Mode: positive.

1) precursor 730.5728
[392.2920, 15] <C20H43NO4P+>; [339.2890, 100] <C21H39O3+>; [294.3152, 10] <C20H40N+>; [265.2523, 3]; [247.2419, 2]; [135.1166, 3]; [121.1011, 3]; [109.1009, 2]; [97.1009, 2]; [95.0852, 3]
What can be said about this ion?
Ion formula C41H81NO7P+; adduct and structure open. Class: Glycerophospholipids. Retention 1376 s.

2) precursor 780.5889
[420.3236, 40] <C22H47NO4P+>; [361.2735, 100] <C23H37O3+>; [322.3466, 23] <C22H44N+>; [269.2263, 9] <C20H29+>; [203.1793, 18] <C15H23+>; [171.1167, 4] <C13H15+>; [157.1012, 5] <C12H13+>; [147.1167, 6] <C11H15+>; [133.1012, 10] <C10H13+>; [131.0855, 7] <C10H11+>; [129.0546, 10] <C6H9O3+>; [121.1011, 9] <C9H13+>; [119.0854, 14] <C9H11+>; [117.0697, 6] <C9H9+>; [107.0854, 6] <C8H11+>; [95.0853, 8] <C7H11+>; [93.0695, 7] <C7H9+>; [91.0539, 9] <C7H7+>
What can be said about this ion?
Ion formula C45H83NO7P+; adduct and structure open. Class: Glycerophospholipids. Retention 1379 s.

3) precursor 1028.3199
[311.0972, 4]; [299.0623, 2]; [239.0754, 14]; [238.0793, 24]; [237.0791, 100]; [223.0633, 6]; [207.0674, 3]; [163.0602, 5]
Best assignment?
No annotation. Retention 1392 s.

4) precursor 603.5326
[603.5342, 100] <precursor>; [339.2888, 3] <C21H39O3+>; [265.2523, 28] <C18H33O+>; [247.2419, 15] <C18H31+>; [165.1636, 5] <C12H21+>; [163.1481, 5] <C12H19+>; [151.1479, 5] <C11H19+>; [149.1324, 14] <C11H17+>; [137.1324, 4] <C10H17+>; [135.1167, 24] <C10H15+>; [123.1167, 9] <C9H15+>; [121.1010, 25] <C9H13+>; [111.1166, 9] <C8H15+>; [109.1009, 22] <C8H13+>; [107.0853, 7] <C8H11+>; [97.1009, 19] <C7H13+>; [95.0852, 31] <C7H11+>; [93.0695, 6] <C7H9+>
Which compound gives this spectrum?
Likely formula C39H72O5 ([M+H-H2O]+, ion C39H71O4+). Class: Glycerolipids. Retention 1398 s.

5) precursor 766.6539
[604.6035, 3]; [588.6078, 5] <C40H78NO+>; [586.5931, 2]; [340.3575, 3]; [282.2792, 12] <C18H36NO+>; [264.2685, 100] <C18H34N+>; [252.2686, 12] <C17H34N+>; [250.2531, 3]; [236.2375, 5] <C16H30N+>
Annotation?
Likely formula C46H89NO8 ([M+H-H2O]+, ion C46H88NO7+). Class: Sphingolipids. Retention 1409 s.

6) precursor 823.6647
[823.6671, 4] <precursor>; [764.5923, 48] <C43H84NNaO6P+ (C3H9N lost)>; [640.6005, 100]; [618.6184, 3]; [600.6075, 2]; [146.9817, 11] <C2H5NaO4P+>
What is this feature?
Likely formula C46H93N2O6P ([M+Na]+, ion C46H93N2NaO6P+). Class: Sphingolipids. Retention 1430 s.

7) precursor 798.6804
[753.1591, 6]; [747.5145, 16]; [731.9148, 7]; [626.5379, 6]; [421.8072, 5]; [323.2407, 5]; [282.2802, 11]; [266.7502, 6]; [264.2686, 100] <C18H34N+>; [258.9554, 6]; [257.2611, 7]; [250.2512, 7]; [238.1611, 5]; [185.0766, 6]; [184.0732, 92]
Annotation?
Level 3: HexCer 18:1;O2/23:0 | C47H91NO8 | [M+H]+. Double-bond positions are not determined. Retention 1437 s.

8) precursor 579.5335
[579.5347, 100] <precursor>; [267.2682, 7] <C18H35O+>; [249.2579, 2] <C18H33+>; [239.2369, 11] <C16H31O+>; [221.2265, 2] <C16H29+>; [179.1793, 1]; [165.1638, 2] <C12H21+>; [151.1483, 3] <C11H19+>; [139.1481, 1]; [137.1325, 6] <C10H17+>; [125.1325, 2] <C9H17+>; [123.1168, 13] <C9H15+>; [111.1168, 6] <C8H15+>; [109.1011, 20] <C8H13+>; [97.1010, 12] <C7H13+>; [95.0853, 26] <C7H11+>
Which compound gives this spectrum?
Ion formula C37H71O4+; adduct and structure open. Class: Glycerolipids. Retention 1445 s.

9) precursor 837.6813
[837.6810, 3] <precursor>; [779.6132, 14]; [778.6083, 44] <C44H86NNaO6P+ (C3H9N lost)>; [655.6198, 30]; [654.6157, 100]; [632.6349, 3]; [614.6231, 2]; [146.9819, 15] <C2H5NaO4P+>
Annotation?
Likely formula C47H95N2O6P ([M+Na]+, ion C47H95N2NaO6P+). Class: Sphingolipids. Retention 1447 s.

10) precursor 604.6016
[340.3578, 3]; [282.2794, 21] <C18H36NO+>; [265.2720, 6]; [264.2686, 100] <C18H34N+>; [252.2688, 14] <C17H34N+>; [250.2533, 4] <C17H32N+>; [236.2376, 10] <C16H30N+>
Annotation?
Fragments are those of a ceramide. Mass fits Cer 18:1;O2/22:0, C40H79NO3, as [M+H-H2O]+. Double-bond positions are not determined. Retention 1465 s.

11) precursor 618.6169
[618.6198, 2] <precursor>; [354.3734, 2]; [282.2792, 21] <C18H36NO+>; [268.2632, 3]; [264.2686, 100] <C18H34N+>; [252.2686, 12] <C17H34N+>; [250.2531, 17] <C17H32N+>
Identity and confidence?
Cer 18:1;O2/23:0, C41H81NO3, [M+H-H2O]+; ceramide by its class-specific fragments. Double-bond positions are not determined. Retention 1490 s.

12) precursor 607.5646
[607.5658, 100] <precursor>; [495.2664, 2]; [267.2682, 16] <C18H35O+>; [249.2577, 5] <C18H33+>; [193.1951, 2]; [179.1796, 1]; [165.1637, 2] <C12H21+>; [151.1483, 3] <C11H19+>; [137.1325, 10] <C10H17+>; [125.1323, 2] <C9H17+>; [123.1168, 18] <C9H15+>; [111.1167, 13] <C8H15+>; [109.1010, 31] <C8H13+>; [97.1009, 19] <C7H13+>; [95.0853, 44] <C7H11+>
Best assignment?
Ion formula C39H75O4+; adduct and structure open. Class: Glycerolipids. Retention 1499 s.

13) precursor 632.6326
[368.3888, 2]; [282.2792, 20] <C18H36NO+>; [264.2685, 100] <C18H34N+>; [252.2686, 12] <C17H34N+>
What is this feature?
Cer 18:1;O2/24:0, C42H83NO3, [M+H-H2O]+; ceramide by its class-specific fragments. Retention 1519 s.

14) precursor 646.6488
[646.6501, 2] <precursor>; [368.3887, 2]; [296.2946, 20] <C19H38NO+>; [282.2789, 3]; [278.2838, 100] <C19H36N+>; [266.2842, 12] <C18H36N+>; [264.2686, 14] <C18H34N+>
What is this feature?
Ion formula C43H84NO2+; adduct and structure open. Class: Sphingolipids. Retention 1528 s.

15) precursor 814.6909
[599.5024, 29] <C39H67O4+>; [597.4872, 57] <C39H65O4+>; [571.4720, 18] <C37H63O4+>; [543.4409, 17] <C35H59O4+>; [519.4402, 99] <C33H59O4+>; [517.4247, 100] <C33H57O4+>; [263.2369, 21] <C18H31O+>; [261.2212, 24] <C18H29O+>; [184.0733, 53]; [183.1743, 16] <C12H23O+>; [163.1482, 20] <C12H19+>; [135.1168, 25] <C10H15+>; [123.1167, 21] <C9H15+>; [121.1011, 35] <C9H13+>; [109.1010, 35] <C8H13+>; [107.0854, 18] <C8H11+>; [95.0853, 48] <C7H11+>; [93.0696, 17] <C7H9+>
What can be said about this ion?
[M+NH4]+ of TG 48:5, C51H88O6 (rule-based lipid annotation). Retention 1537 s.

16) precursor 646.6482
[646.6515, 2] <precursor>; [382.4044, 2]; [296.2945, 2]; [292.2999, 6] <C20H38N+>; [282.2792, 20] <C18H36NO+>; [278.2841, 11] <C19H36N+>; [264.2686, 100] <C18H34N+>; [252.2686, 12] <C17H34N+>
Annotation?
[M+H-H2O]+ of Cer 18:1;O2/25:0, C43H85NO3 (rule-based lipid annotation). Retention 1539 s.

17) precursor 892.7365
[597.4875, 100] <C39H65O4+>; [595.4727, 43] <C39H63O4+>; [263.2370, 10] <C18H31O+>; [261.2213, 22] <C18H29O+>; [161.1325, 10] <C12H17+>; [149.1325, 10] <C11H17+>; [147.1168, 9] <C11H15+>; [135.1169, 18] <C10H15+>; [133.1013, 11] <C10H13+>; [123.1168, 8] <C9H15+>; [121.1012, 22] <C9H13+>; [119.0855, 9] <C9H11+>; [109.1010, 14] <C8H13+>; [107.0854, 14] <C8H11+>; [105.0697, 8] <C8H9+>; [95.0853, 21] <C7H11+>; [93.0696, 15] <C7H9+>; [91.0540, 8] <C7H7+>
What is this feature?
triacylglycerol; TG 54:8; C57H94O6; [M+NH4]+. Retention 1553 s.

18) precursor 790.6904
[601.5190, 25] <C39H69O4+>; [573.4874, 37] <C37H65O4+>; [547.4716, 33] <C35H63O4+>; [545.4562, 28] <C35H61O4+>; [519.4401, 49] <C33H59O4+>; [493.4247, 100] <C31H57O4+>; [491.4091, 31] <C31H55O4+>; [263.2368, 13] <C18H31O+>; [237.2212, 8] <C16H29O+>; [209.1900, 6] <C14H25O+>; [183.1741, 7] <C12H23O+>; [137.1324, 6] <C10H17+>; [135.1168, 11] <C10H15+>; [123.1167, 10] <C9H15+>; [121.1011, 11] <C9H13+>; [109.1010, 15] <C8H13+>; [97.1009, 6] <C7H13+>; [95.0853, 21] <C7H11+>
Annotation?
triacylglycerol; TG 46:3; C49H88O6; [M+NH4]+. Only the total of carbons and double bonds is known. Retention 1559 s.

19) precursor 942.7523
[623.5037, 41] <C41H67O4+>; [621.4883, 58] <C41H65O4+>; [597.4871, 75] <C39H65O4+>; [337.2736, 100] <C21H37O3+>; [203.1794, 46] <C15H23+>; [147.1168, 40] <C11H15+>; [145.1011, 42] <C11H13+>; [133.1012, 68] <C10H13+>; [131.0854, 65] <C10H11+>; [121.1011, 58] <C9H13+>; [119.0854, 76] <C9H11+>; [117.0698, 55] <C9H9+>; [109.1010, 40] <C8H13+>; [107.0853, 47] <C8H11+>; [105.0697, 60] <C8H9+>; [95.0852, 80] <C7H11+>; [93.0695, 69] <C7H9+>; [91.0539, 80] <C7H7+>
Annotation?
Level 3: TG 58:11 | C61H96O6 | [M+NH4]+. Only the total of carbons and double bonds is known. Retention 1560 s.

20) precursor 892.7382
[621.4875, 31] <C41H65O4+>; [597.4868, 48] <C39H65O4+>; [595.4722, 41] <C39H63O4+>; [573.4875, 100] <C37H65O4+>; [571.4721, 59] <C37H63O4+>; [337.2737, 41] <C21H37O3+>; [311.2581, 43] <C19H35O3+>; [135.1167, 41] <C10H15+>; [133.1011, 42] <C10H13+>; [131.0855, 34] <C10H11+>; [121.1011, 59] <C9H13+>; [119.0854, 40] <C9H11+>; [109.1010, 38] <C8H13+>; [107.0854, 38] <C8H11+>; [105.0697, 33] <C8H9+>; [95.0853, 65] <C7H11+>; [93.0696, 44] <C7H9+>; [91.0539, 43] <C7H7+>
What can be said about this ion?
triacylglycerol; TG 54:8; C57H94O6; [M+NH4]+. Retention 1567 s.

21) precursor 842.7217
[599.5029, 48] <C39H67O4+>; [573.4874, 13] <C37H65O4+>; [571.4722, 58] <C37H63O4+>; [547.4716, 47] <C35H63O4+>; [545.4564, 100] <C35H61O4+>; [543.4404, 11] <C35H59O4+>; [263.2369, 16] <C18H31O+>; [261.2212, 11] <C18H29O+>; [237.2214, 12] <C16H29O+>; [209.1900, 8] <C14H25O+>; [149.1325, 11] <C11H17+>; [135.1168, 20] <C10H15+>; [123.1167, 12] <C9H15+>; [121.1011, 23] <C9H13+>; [109.1010, 19] <C8H13+>; [107.0854, 9] <C8H11+>; [95.0853, 24] <C7H11+>; [93.0695, 8] <C7H9+>
Identity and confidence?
triacylglycerol; TG 50:5; C53H92O6; [M+NH4]+. Only the total of carbons and double bonds is known. Retention 1568 s.

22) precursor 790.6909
[575.5034, 88] <C37H67O4+>; [573.4872, 47] <C37H65O4+>; [547.4719, 24] <C35H63O4+>; [545.4564, 69] <C35H61O4+>; [521.4569, 18] <C33H61O4+>; [519.4400, 31] <C33H59O4+>; [517.4246, 100] <C33H57O4+>; [495.4409, 85] <C31H59O4+>; [493.4245, 79] <C31H57O4+>; [491.4095, 33] <C31H55O4+>; [313.2734, 21] <C19H37O3+>; [261.2211, 18] <C18H29O+>; [163.1481, 25] <C12H19+>; [135.1168, 22] <C10H15+>; [123.1167, 22] <C9H15+>; [121.1011, 28] <C9H13+>; [109.1010, 31] <C8H13+>; [95.0852, 48] <C7H11+>
Annotation?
Level 3: TG 46:3 | C49H88O6 | [M+NH4]+. Retention 1569 s.

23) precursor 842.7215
[825.6432, 100]; [807.6541, 12]; [601.4990, 4]; [599.4995, 9]; [597.4582, 37]; [573.4634, 5]; [571.4620, 13]; [569.5212, 3]; [549.4661, 3]; [547.4550, 50]; [545.4564, 28] <C35H61O4+>; [543.4315, 5]; [261.1880, 3]
Which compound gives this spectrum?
Lipid: TG 50:5 (C53H92O6, [M+NH4]+). Only the total of carbons and double bonds is known. Retention 1577 s.

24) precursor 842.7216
[597.4872, 35] <C39H65O4+>; [575.5029, 28] <C37H67O4+>; [571.4723, 49] <C37H63O4+>; [569.4561, 45] <C37H61O4+>; [549.4874, 74] <C35H65O4+>; [547.4717, 43] <C35H63O4+>; [545.4565, 45] <C35H61O4+>; [521.4564, 100] <C33H61O4+>; [311.2579, 26] <C19H35O3+>; [161.1324, 34] <C12H17+>; [135.1167, 36] <C10H15+>; [133.1010, 29] <C10H13+>; [123.1166, 27] <C9H15+>; [121.1010, 51] <C9H13+>; [119.0854, 31] <C9H11+>; [109.1009, 43] <C8H13+>; [95.0852, 61] <C7H11+>; [91.0538, 26] <C7H7+>
Annotation?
triacylglycerol; TG 50:5; C53H92O6; [M+NH4]+. Only the total of carbons and double bonds is known. Retention 1586 s.

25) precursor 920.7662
[649.5200, 37] <C43H69O4+>; [625.5191, 46] <C41H69O4+>; [623.5039, 100] <C41H67O4+>; [599.5033, 59] <C39H67O4+>; [597.4879, 34] <C39H65O4+>; [573.4879, 57] <C37H65O4+>; [161.1324, 26] <C12H17+>; [135.1169, 35] <C10H15+>; [133.1012, 29] <C10H13+>; [131.0855, 31] <C10H11+>; [121.1012, 48] <C9H13+>; [119.0856, 30] <C9H11+>; [109.1010, 37] <C8H13+>; [107.0854, 30] <C8H11+>; [105.0698, 26] <C8H9+>; [95.0853, 65] <C7H11+>; [93.0696, 40] <C7H9+>; [91.0540, 32] <C7H7+>
Which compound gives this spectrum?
Level 3: TG 56:8 | C59H98O6 | [M+NH4]+. Retention 1590 s.

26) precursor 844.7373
[601.5190, 12] <C39H69O4+>; [599.5039, 4] <C39H67O4+>; [573.4875, 100] <C37H65O4+>; [547.4716, 76] <C35H63O4+>; [545.4564, 14] <C35H61O4+>; [311.2581, 5] <C19H35O3+>; [263.2369, 10] <C18H31O+>; [237.2213, 18] <C16H29O+>; [219.2106, 6] <C16H27+>; [149.1325, 7] <C11H17+>; [137.1324, 5] <C10H17+>; [135.1168, 12] <C10H15+>; [123.1167, 9] <C9H15+>; [121.1011, 12] <C9H13+>; [109.1010, 11] <C8H13+>; [97.1009, 6] <C7H13+>; [95.0853, 15] <C7H11+>; [93.0695, 4] <C7H9+>
What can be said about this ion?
Level 3: TG 50:4 | C53H94O6 | [M+NH4]+. Sum composition; the individual chains are not resolved. Retention 1595 s.

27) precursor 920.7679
[623.5037, 48] <C41H67O4+>; [601.5195, 68] <C39H69O4+>; [599.5027, 100] <C39H67O4+>; [339.2890, 27] <C21H39O3+>; [337.2738, 55] <C21H37O3+>; [263.2369, 25] <C18H31O+>; [203.1794, 30] <C15H23+>; [135.1167, 31] <C10H15+>; [133.1011, 38] <C10H13+>; [131.0854, 29] <C10H11+>; [121.1010, 38] <C9H13+>; [119.0854, 37] <C9H11+>; [109.1010, 33] <C8H13+>; [107.0853, 26] <C8H11+>; [105.0697, 29] <C8H9+>; [95.0852, 52] <C7H11+>; [93.0695, 30] <C7H9+>; [91.0538, 33] <C7H7+>
Which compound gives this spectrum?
Level 3: TG 56:8 | C59H98O6 | [M+NH4]+. Retention 1600 s.

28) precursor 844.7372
[599.5029, 48] <C39H67O4+>; [575.5026, 8] <C37H67O4+>; [573.4872, 36] <C37H65O4+>; [571.4719, 25] <C37H63O4+>; [549.4871, 35] <C35H65O4+>; [547.4714, 100] <C35H63O4+>; [545.4561, 14] <C35H61O4+>; [263.2367, 13] <C18H31O+>; [261.2207, 9] <C18H29O+>; [237.2211, 8] <C16H29O+>; [211.2055, 8] <C14H27O+>; [149.1324, 8] <C11H17+>; [137.1323, 7] <C10H17+>; [135.1168, 13] <C10H15+>; [123.1167, 13] <C9H15+>; [121.1010, 12] <C9H13+>; [109.1009, 17] <C8H13+>; [95.0852, 21] <C7H11+>
Best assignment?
[M+NH4]+ of TG 50:4, C53H94O6 (rule-based lipid annotation). Retention 1603 s.

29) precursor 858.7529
[599.5029, 41] <C39H67O4+>; [587.5030, 17] <C38H67O4+>; [573.4877, 16] <C37H65O4+>; [561.4878, 100] <C36H65O4+>; [559.4719, 7] <C36H63O4+>; [263.2368, 16] <C18H31O+>; [245.2264, 5] <C18H29+>; [225.2213, 5] <C15H29O+>; [163.1481, 4] <C12H19+>; [161.1323, 4]; [149.1324, 5] <C11H17+>; [137.1325, 5] <C10H17+>; [135.1168, 7] <C10H15+>; [123.1167, 9] <C9H15+>; [121.1011, 8] <C9H13+>; [109.1010, 11] <C8H13+>; [97.1009, 4] <C7H13+>; [95.0853, 16] <C7H11+>
Which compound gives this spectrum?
triacylglycerol; TG 51:4; C54H96O6; [M+NH4]+. Retention 1615 s.

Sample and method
Source: Homo sapiens
Mass spectrometer: LTQ Velos ETD
Clinical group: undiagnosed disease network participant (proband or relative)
Material: blood plasma
Method: LC-MS/MS lipidomics positive mode
Project: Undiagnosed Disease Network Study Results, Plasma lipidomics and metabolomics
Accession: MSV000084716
